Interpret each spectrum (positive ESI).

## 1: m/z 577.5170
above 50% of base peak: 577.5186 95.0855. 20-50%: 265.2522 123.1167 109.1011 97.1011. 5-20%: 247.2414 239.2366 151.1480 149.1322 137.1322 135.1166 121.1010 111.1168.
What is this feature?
Ion formula C37H69O4+; adduct and structure open. Likely class: Glycerolipids. Estimated probability 1.00. RT 2875 s.
Fragment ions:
  577.5186 C37H69O4+ (precursor)
  265.2522 C18H33O+
  247.2414 C18H31+
  239.2366 C16H31O+
  151.1480 C11H19+
  149.1322 C11H17+
  137.1322 C10H17+
  135.1166 C10H15+
  123.1167 C9H15+
  121.1010 C9H13+
  111.1168 C8H15+
  109.1011 C8H13+
  97.1011 C7H13+
  95.0855 C7H11+

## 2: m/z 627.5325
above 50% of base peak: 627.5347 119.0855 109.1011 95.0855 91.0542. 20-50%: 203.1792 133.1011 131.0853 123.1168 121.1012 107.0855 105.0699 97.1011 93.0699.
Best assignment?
C41H71O4+; most likely C41H72O5 as [M+H-H2O]+. No structure assigned. Estimated probability 0.96. RT 2879 s.
Fragment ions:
  627.5347 C41H71O4+ (precursor)
  203.1792 C15H23+
  133.1011 C10H13+
  131.0853 C10H11+
  123.1168 C9H15+
  121.1012 C9H13+
  119.0855 C9H11+
  109.1011 C8H13+
  107.0855 C8H11+
  105.0699 C8H9+
  97.1011 C7H13+
  95.0855 C7H11+
  93.0699 C7H9+
  91.0542 C7H7+

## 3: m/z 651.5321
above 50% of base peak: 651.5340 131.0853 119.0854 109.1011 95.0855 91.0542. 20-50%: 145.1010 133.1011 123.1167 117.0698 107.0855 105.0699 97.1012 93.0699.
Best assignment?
Ion formula C43H71O4+; adduct and structure open. Estimated probability 0.97. RT 2883 s.
Fragment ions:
  651.5340 C43H71O4+ (precursor)
  145.1010 C11H13+
  133.1011 C10H13+
  131.0853 C10H11+
  123.1167 C9H15+
  119.0854 C9H11+
  117.0698 C9H9+
  109.1011 C8H13+
  107.0855 C8H11+
  105.0699 C8H9+
  97.1012 C7H13+
  95.0855 C7H11+
  93.0699 C7H9+
  91.0542 C7H7+

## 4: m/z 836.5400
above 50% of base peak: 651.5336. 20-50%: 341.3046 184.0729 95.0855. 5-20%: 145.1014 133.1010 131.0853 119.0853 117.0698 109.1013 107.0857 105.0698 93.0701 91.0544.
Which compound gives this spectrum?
Fragments are those of a phosphatidylserine. Mass fits PS 40:6, C46H78NO10P, as [M+H]+. RT 2884 s.
Fragment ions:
  341.3046 C21H41O3+
  145.1014 C11H13+
  133.1010 C10H13+
  131.0853 C10H11+
  119.0853 C9H11+
  117.0698 C9H9+
  109.1013 C8H13+
  107.0857 C8H11+
  105.0698 C8H9+
  95.0855 C7H11+
  93.0701 C7H9+
  91.0544 C7H7+

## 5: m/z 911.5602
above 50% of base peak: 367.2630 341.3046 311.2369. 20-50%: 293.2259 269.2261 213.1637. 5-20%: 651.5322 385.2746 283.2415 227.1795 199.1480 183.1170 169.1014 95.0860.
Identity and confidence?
C49H84O13P+; most likely C49H83O13P as [M+H]+. No structure assigned. Likely class: Glycerophospholipids. Estimated probability 0.91. RT 2885 s.
Fragment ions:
  385.2746 C25H37O3+
  367.2630 C25H35O2+
  341.3046 C21H41O3+
  311.2369 C22H31O+
  293.2259 C22H29+
  283.2415 C21H31+
  269.2261 C20H29+
  227.1795 C17H23+
  213.1637 C16H21+
  199.1480 C15H19+
  183.1170 C14H15+
  169.1014 C13H13+
  95.0860 C7H11+

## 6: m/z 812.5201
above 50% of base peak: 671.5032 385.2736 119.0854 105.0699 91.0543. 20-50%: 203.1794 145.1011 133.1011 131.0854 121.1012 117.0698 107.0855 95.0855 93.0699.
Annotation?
Lipid: PE 42:10 (C47H74NO8P, [M+H]+). RT 2913 s.
Fragment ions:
  671.5032 C45H67O4+
  385.2736 C25H37O3+
  203.1794 C15H23+
  145.1011 C11H13+
  133.1011 C10H13+
  131.0854 C10H11+
  121.1012 C9H13+
  119.0854 C9H11+
  117.0698 C9H9+
  107.0855 C8H11+
  105.0699 C8H9+
  95.0855 C7H11+
  93.0699 C7H9+
  91.0543 C7H7+

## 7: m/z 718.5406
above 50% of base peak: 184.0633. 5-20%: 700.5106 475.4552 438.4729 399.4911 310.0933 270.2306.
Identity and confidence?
Unassigned. RT 2926 s.

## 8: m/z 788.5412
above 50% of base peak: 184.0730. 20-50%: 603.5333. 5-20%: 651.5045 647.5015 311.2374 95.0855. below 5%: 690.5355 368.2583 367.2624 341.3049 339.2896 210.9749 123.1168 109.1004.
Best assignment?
C42H79NO10P+; most likely C42H78NO10P as [M+H]+. No structure assigned. Likely class: Glycerophospholipids. Estimated probability 0.95. RT 2929 s.
Fragment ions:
  647.5015 C36H72O7P+
  603.5333 C39H71O4+
  311.2374 C22H31O+
  184.0730 C5H15NO4P+
  95.0855 C7H11+

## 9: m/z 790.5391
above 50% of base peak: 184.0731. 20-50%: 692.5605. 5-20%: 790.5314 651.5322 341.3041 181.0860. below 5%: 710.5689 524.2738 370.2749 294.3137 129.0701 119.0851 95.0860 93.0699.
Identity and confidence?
Tentative composition C45H77NO8P+. Estimated probability 0.79. RT 2931 s.
Fragment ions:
  790.5314 C45H77NO8P+ (precursor)
  710.5689 C45H76NO5+
  692.5605 C45H74NO4+
  651.5322 C43H71O4+
  370.2749 C24H36NO2+
  341.3041 C21H41O3+
  184.0731 C5H15NO4P+
  181.0860 C10H13O3+
  93.0699 C7H9+

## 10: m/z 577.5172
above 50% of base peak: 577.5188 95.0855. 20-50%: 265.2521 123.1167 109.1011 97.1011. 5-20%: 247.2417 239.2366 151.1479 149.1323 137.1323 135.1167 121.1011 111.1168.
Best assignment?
Ion formula C37H69O4+; adduct and structure open. Likely class: Glycerolipids. Estimated probability 1.00. RT 2938 s.
Fragment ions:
  577.5188 C37H69O4+ (precursor)
  265.2521 C18H33O+
  247.2417 C18H31+
  239.2366 C16H31O+
  151.1479 C11H19+
  149.1323 C11H17+
  137.1323 C10H17+
  135.1167 C10H15+
  123.1167 C9H15+
  121.1011 C9H13+
  111.1168 C8H15+
  109.1011 C8H13+
  97.1011 C7H13+
  95.0855 C7H11+

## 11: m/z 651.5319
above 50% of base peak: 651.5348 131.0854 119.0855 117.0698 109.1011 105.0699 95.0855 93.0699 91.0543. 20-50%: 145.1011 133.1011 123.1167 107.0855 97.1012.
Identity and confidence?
C43H71O4+; most likely C43H72O5 as [M+H-H2O]+. No structure assigned. Estimated probability 0.95. RT 2944 s.
Fragment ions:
  651.5348 C43H71O4+ (precursor)
  145.1011 C11H13+
  133.1011 C10H13+
  131.0854 C10H11+
  123.1167 C9H15+
  119.0855 C9H11+
  117.0698 C9H9+
  109.1011 C8H13+
  107.0855 C8H11+
  105.0699 C8H9+
  97.1012 C7H13+
  95.0855 C7H11+
  93.0699 C7H9+
  91.0543 C7H7+

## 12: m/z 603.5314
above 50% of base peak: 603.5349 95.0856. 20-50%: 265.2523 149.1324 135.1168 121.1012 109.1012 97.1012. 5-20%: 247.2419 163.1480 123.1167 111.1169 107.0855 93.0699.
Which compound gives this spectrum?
C39H71O4+; most likely C39H72O5 as [M+H-H2O]+. No structure assigned. Likely class: Glycerolipids. Estimated probability 0.96. RT 2949 s.
Fragment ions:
  603.5349 C39H71O4+ (precursor)
  265.2523 C18H33O+
  247.2419 C18H31+
  163.1480 C12H19+
  149.1324 C11H17+
  135.1168 C10H15+
  123.1167 C9H15+
  121.1012 C9H13+
  111.1169 C8H15+
  109.1012 C8H13+
  107.0855 C8H11+
  97.1012 C7H13+
  95.0856 C7H11+
  93.0699 C7H9+

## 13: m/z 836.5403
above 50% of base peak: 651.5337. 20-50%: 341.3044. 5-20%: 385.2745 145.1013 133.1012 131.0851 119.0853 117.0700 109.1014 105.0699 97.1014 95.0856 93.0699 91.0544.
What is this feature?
[M+H]+ of PS 40:6, C46H78NO10P (rule-based lipid annotation). RT 2985 s.
Fragment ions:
  385.2745 C25H37O3+
  341.3044 C21H41O3+
  145.1013 C11H13+
  133.1012 C10H13+
  131.0851 C10H11+
  119.0853 C9H11+
  117.0700 C9H9+
  109.1014 C8H13+
  105.0699 C8H9+
  97.1014 C7H13+
  95.0856 C7H11+
  93.0699 C7H9+
  91.0544 C7H7+

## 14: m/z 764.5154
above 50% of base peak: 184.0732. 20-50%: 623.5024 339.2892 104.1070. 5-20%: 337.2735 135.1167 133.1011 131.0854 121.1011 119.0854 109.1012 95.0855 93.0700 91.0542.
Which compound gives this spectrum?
Ion formula C43H75NO8P+; adduct and structure open. Likely class: Glycerophospholipids. Estimated probability 0.98. RT 3031 s.
Fragment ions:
  623.5024 C41H67O4+
  339.2892 C21H39O3+
  337.2735 C21H37O3+
  184.0732 C5H15NO4P+
  135.1167 C10H15+
  133.1011 C10H13+
  131.0854 C10H11+
  121.1011 C9H13+
  119.0854 C9H11+
  109.1012 C8H13+
  104.1070 C5H14NO+
  95.0855 C7H11+
  93.0700 C7H9+
  91.0542 C7H7+

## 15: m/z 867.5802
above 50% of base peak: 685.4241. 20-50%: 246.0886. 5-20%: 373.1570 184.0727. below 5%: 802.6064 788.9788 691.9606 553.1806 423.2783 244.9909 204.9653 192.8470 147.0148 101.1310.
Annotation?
No annotation. RT 3039 s.

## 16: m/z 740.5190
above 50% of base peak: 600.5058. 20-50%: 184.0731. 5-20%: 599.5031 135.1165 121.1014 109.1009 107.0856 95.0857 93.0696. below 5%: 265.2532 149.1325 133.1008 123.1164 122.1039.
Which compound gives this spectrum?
Ion formula C41H75NO8P+; adduct and structure open. Estimated probability 0.98. RT 3046 s.
Fragment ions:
  599.5031 C39H67O4+
  265.2532 C18H33O+
  184.0731 C5H15NO4P+
  135.1165 C10H15+
  133.1008 C10H13+
  121.1014 C9H13+
  109.1009 C8H13+
  107.0856 C8H11+
  95.0857 C7H11+
  93.0696 C7H9+

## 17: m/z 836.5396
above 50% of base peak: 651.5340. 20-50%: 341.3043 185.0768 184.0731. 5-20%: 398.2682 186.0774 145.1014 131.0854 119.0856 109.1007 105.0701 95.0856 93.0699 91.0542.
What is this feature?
Lipid: PS 40:6 (C46H78NO10P, [M+H]+). RT 3048 s.
Fragment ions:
  341.3043 C21H41O3+
  145.1014 C11H13+
  131.0854 C10H11+
  119.0856 C9H11+
  109.1007 C8H13+
  105.0701 C8H9+
  95.0856 C7H11+
  93.0699 C7H9+
  91.0542 C7H7+

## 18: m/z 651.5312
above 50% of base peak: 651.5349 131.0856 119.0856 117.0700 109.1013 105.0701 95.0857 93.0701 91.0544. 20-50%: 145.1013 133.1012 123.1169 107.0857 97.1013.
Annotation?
C43H71O4+; most likely C43H72O5 as [M+H-H2O]+. No structure assigned. Estimated probability 0.95. RT 3067 s.
Fragment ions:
  651.5349 C43H71O4+ (precursor)
  145.1013 C11H13+
  133.1012 C10H13+
  131.0856 C10H11+
  123.1169 C9H15+
  119.0856 C9H11+
  117.0700 C9H9+
  109.1013 C8H13+
  107.0857 C8H11+
  105.0701 C8H9+
  97.1013 C7H13+
  95.0857 C7H11+
  93.0701 C7H9+
  91.0544 C7H7+

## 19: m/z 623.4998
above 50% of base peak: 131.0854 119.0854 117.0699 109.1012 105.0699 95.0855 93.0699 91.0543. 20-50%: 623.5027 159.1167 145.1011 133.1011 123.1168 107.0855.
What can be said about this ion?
C41H67O4+; most likely C41H68O5 as [M+H-H2O]+. No structure assigned. Estimated probability 0.96. RT 3101 s.
Fragment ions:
  623.5027 C41H67O4+ (precursor)
  159.1167 C12H15+
  145.1011 C11H13+
  133.1011 C10H13+
  131.0854 C10H11+
  123.1168 C9H15+
  119.0854 C9H11+
  117.0699 C9H9+
  109.1012 C8H13+
  107.0855 C8H11+
  105.0699 C8H9+
  95.0855 C7H11+
  93.0699 C7H9+
  91.0543 C7H7+

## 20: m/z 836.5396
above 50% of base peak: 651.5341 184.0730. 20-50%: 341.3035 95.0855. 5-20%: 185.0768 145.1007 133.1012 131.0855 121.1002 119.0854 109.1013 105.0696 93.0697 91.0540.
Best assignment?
PS 40:6, C46H78NO10P, [M+H]+; phosphatidylserine by its class-specific fragments. RT 3110 s.
Fragment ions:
  341.3035 C21H41O3+
  145.1007 C11H13+
  133.1012 C10H13+
  131.0855 C10H11+
  121.1002 C9H13+
  119.0854 C9H11+
  109.1013 C8H13+
  105.0696 C8H9+
  95.0855 C7H11+
  93.0697 C7H9+
  91.0540 C7H7+

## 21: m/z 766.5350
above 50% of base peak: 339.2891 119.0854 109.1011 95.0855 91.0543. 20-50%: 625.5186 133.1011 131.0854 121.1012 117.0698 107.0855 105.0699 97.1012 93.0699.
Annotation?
Ion formula C43H77NO8P+; adduct and structure open. Estimated probability 0.99. RT 3171 s.
Fragment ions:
  625.5186 C41H69O4+
  339.2891 C21H39O3+
  133.1011 C10H13+
  131.0854 C10H11+
  121.1012 C9H13+
  119.0854 C9H11+
  117.0698 C9H9+
  109.1011 C8H13+
  107.0855 C8H11+
  105.0699 C8H9+
  97.1012 C7H13+
  95.0855 C7H11+
  93.0699 C7H9+
  91.0543 C7H7+

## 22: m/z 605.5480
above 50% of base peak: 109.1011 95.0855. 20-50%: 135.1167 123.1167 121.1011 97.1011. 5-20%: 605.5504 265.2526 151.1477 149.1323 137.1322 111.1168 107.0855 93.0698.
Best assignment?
C39H73O4+; most likely C39H74O5 as [M+H-H2O]+. No structure assigned. Estimated probability 0.95. RT 3175 s.
Fragment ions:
  605.5504 C39H73O4+ (precursor)
  265.2526 C18H33O+
  151.1477 C11H19+
  149.1323 C11H17+
  137.1322 C10H17+
  135.1167 C10H15+
  123.1167 C9H15+
  121.1011 C9H13+
  111.1168 C8H15+
  109.1011 C8H13+
  107.0855 C8H11+
  97.1011 C7H13+
  95.0855 C7H11+
  93.0698 C7H9+

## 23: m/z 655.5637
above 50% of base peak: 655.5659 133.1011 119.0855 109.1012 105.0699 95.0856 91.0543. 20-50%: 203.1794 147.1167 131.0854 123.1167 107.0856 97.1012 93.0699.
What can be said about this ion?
C43H75O4+; most likely C43H76O5 as [M+H-H2O]+. No structure assigned. Estimated probability 0.97. RT 3180 s.
Fragment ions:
  655.5659 C43H75O4+ (precursor)
  203.1794 C15H23+
  147.1167 C11H15+
  133.1011 C10H13+
  131.0854 C10H11+
  123.1167 C9H15+
  119.0855 C9H11+
  109.1012 C8H13+
  107.0856 C8H11+
  105.0699 C8H9+
  97.1012 C7H13+
  95.0856 C7H11+
  93.0699 C7H9+
  91.0543 C7H7+

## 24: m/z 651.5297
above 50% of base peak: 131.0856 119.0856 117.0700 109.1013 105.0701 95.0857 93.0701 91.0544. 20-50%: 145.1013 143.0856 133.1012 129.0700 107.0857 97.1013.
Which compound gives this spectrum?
C43H71O4+; most likely C43H72O5 as [M+H-H2O]+. No structure assigned. Estimated probability 0.95. RT 3320 s.
Fragment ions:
  145.1013 C11H13+
  143.0856 C11H11+
  133.1012 C10H13+
  131.0856 C10H11+
  129.0700 C10H9+
  119.0856 C9H11+
  117.0700 C9H9+
  109.1013 C8H13+
  107.0857 C8H11+
  105.0701 C8H9+
  97.1013 C7H13+
  95.0857 C7H11+
  93.0701 C7H9+
  91.0544 C7H7+

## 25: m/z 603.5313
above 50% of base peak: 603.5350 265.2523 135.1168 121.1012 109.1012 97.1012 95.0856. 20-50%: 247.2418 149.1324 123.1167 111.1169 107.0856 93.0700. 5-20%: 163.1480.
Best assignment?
C39H71O4+; most likely C39H72O5 as [M+H-H2O]+. No structure assigned. Estimated probability 0.96. RT 3350 s.
Fragment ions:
  603.5350 C39H71O4+ (precursor)
  265.2523 C18H33O+
  247.2418 C18H31+
  163.1480 C12H19+
  149.1324 C11H17+
  135.1168 C10H15+
  123.1167 C9H15+
  121.1012 C9H13+
  111.1169 C8H15+
  109.1012 C8H13+
  107.0856 C8H11+
  97.1012 C7H13+
  95.0856 C7H11+
  93.0700 C7H9+

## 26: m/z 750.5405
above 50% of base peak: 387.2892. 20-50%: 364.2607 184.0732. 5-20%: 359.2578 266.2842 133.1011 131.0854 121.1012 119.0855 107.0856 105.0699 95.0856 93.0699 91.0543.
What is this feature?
Ion formula C43H77NO7P+; adduct and structure open. Estimated probability 1.00. RT 3358 s.
Fragment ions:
  387.2892 C25H39O3+
  364.2607 C18H39NO4P+
  359.2578 C23H35O3+
  266.2842 C18H36N+
  184.0732 C5H15NO4P+
  133.1011 C10H13+
  131.0854 C10H11+
  121.1012 C9H13+
  119.0855 C9H11+
  107.0856 C8H11+
  105.0699 C8H9+
  95.0856 C7H11+
  93.0699 C7H9+
  91.0543 C7H7+

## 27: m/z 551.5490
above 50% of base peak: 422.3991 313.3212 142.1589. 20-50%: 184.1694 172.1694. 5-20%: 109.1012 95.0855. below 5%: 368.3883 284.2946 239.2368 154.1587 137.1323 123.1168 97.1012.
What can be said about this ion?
C35H71N2O2+; most likely C35H70N2O2 as [M+H]+. No structure assigned. Estimated probability 0.99. RT 3386 s.
Fragment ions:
  422.3991 C27H52NO2+
  368.3883 C24H50NO+
  313.3212 C19H41N2O+
  284.2946 C18H38NO+
  184.1694 C11H22NO+
  172.1694 C10H22NO+
  142.1589 C9H20N+
  123.1168 C9H15+
  109.1012 C8H13+
  95.0855 C7H11+

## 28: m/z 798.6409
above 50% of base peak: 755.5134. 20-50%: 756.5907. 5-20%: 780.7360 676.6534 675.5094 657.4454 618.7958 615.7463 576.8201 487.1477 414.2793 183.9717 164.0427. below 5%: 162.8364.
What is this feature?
Not annotated. RT 3454 s.

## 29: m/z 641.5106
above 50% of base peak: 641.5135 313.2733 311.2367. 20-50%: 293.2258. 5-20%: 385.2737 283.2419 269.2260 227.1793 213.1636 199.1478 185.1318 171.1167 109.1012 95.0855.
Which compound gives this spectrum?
Tentative composition C41H69O5+. RT 3466 s.
Fragment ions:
  641.5135 C41H69O5+ (precursor)
  385.2737 C25H37O3+
  313.2733 C19H37O3+
  311.2367 C22H31O+
  293.2258 C22H29+
  283.2419 C21H31+
  269.2260 C20H29+
  227.1793 C17H23+
  213.1636 C16H21+
  199.1478 C15H19+
  185.1318 C14H17+
  171.1167 C13H15+
  109.1012 C8H13+
  95.0855 C7H11+

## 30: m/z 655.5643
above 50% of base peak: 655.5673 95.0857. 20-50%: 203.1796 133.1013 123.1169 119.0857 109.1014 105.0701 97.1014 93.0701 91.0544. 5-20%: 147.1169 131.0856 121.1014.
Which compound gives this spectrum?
C43H75O4+; most likely C43H76O5 as [M+H-H2O]+. No structure assigned. Likely class: Glycerolipids. Estimated probability 0.97. RT 3470 s.
Fragment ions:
  655.5673 C43H75O4+ (precursor)
  203.1796 C15H23+
  147.1169 C11H15+
  133.1013 C10H13+
  131.0856 C10H11+
  123.1169 C9H15+
  121.1014 C9H13+
  119.0857 C9H11+
  109.1014 C8H13+
  105.0701 C8H9+
  97.1014 C7H13+
  95.0857 C7H11+
  93.0701 C7H9+
  91.0544 C7H7+

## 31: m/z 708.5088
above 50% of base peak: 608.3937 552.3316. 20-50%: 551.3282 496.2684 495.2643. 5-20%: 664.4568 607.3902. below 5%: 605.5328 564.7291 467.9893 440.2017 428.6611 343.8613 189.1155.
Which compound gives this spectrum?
Unknown. RT 3490 s.

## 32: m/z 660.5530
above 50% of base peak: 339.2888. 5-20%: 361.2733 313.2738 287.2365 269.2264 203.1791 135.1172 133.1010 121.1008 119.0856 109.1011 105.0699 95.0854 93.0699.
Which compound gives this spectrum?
Tentative composition C41H74NO5+. RT 3516 s.
Fragment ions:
  361.2733 C23H37O3+
  339.2888 C21H39O3+
  313.2738 C19H37O3+
  287.2365 C20H31O+
  269.2264 C20H29+
  203.1791 C15H23+
  135.1172 C10H15+
  133.1010 C10H13+
  121.1008 C9H13+
  119.0856 C9H11+
  109.1011 C8H13+
  105.0699 C8H9+
  95.0854 C7H11+
  93.0699 C7H9+

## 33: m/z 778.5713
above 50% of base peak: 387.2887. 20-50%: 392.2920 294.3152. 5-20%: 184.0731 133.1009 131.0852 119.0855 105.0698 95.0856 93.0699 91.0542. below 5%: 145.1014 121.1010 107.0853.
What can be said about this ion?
Ion formula C45H81NO7P+; adduct and structure open. Likely class: Glycerophospholipids. Estimated probability 1.00. RT 3519 s.
Fragment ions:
  392.2920 C20H43NO4P+
  387.2887 C25H39O3+
  294.3152 C20H40N+
  184.0731 C5H15NO4P+
  133.1009 C10H13+
  131.0852 C10H11+
  119.0855 C9H11+
  107.0853 C8H11+
  105.0698 C8H9+
  95.0856 C7H11+
  93.0699 C7H9+
  91.0542 C7H7+

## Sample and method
Source: Mus musculus
Instrument: LTQ Orbitrap Velos
Study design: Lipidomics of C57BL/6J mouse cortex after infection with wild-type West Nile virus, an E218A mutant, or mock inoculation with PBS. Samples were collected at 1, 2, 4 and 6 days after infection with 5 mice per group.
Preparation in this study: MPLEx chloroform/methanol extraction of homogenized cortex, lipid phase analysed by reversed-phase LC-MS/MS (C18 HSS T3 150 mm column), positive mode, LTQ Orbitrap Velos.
This injection: method: LC-MS/MS lipidomics, positive mode, C18 150 mm; material: brain cortex; treatment: West Nile virus E218A mutant; extract: MPLEx chloroform/methanol, lipid phase; strain: C57BL/6J; time: 2 days
Study: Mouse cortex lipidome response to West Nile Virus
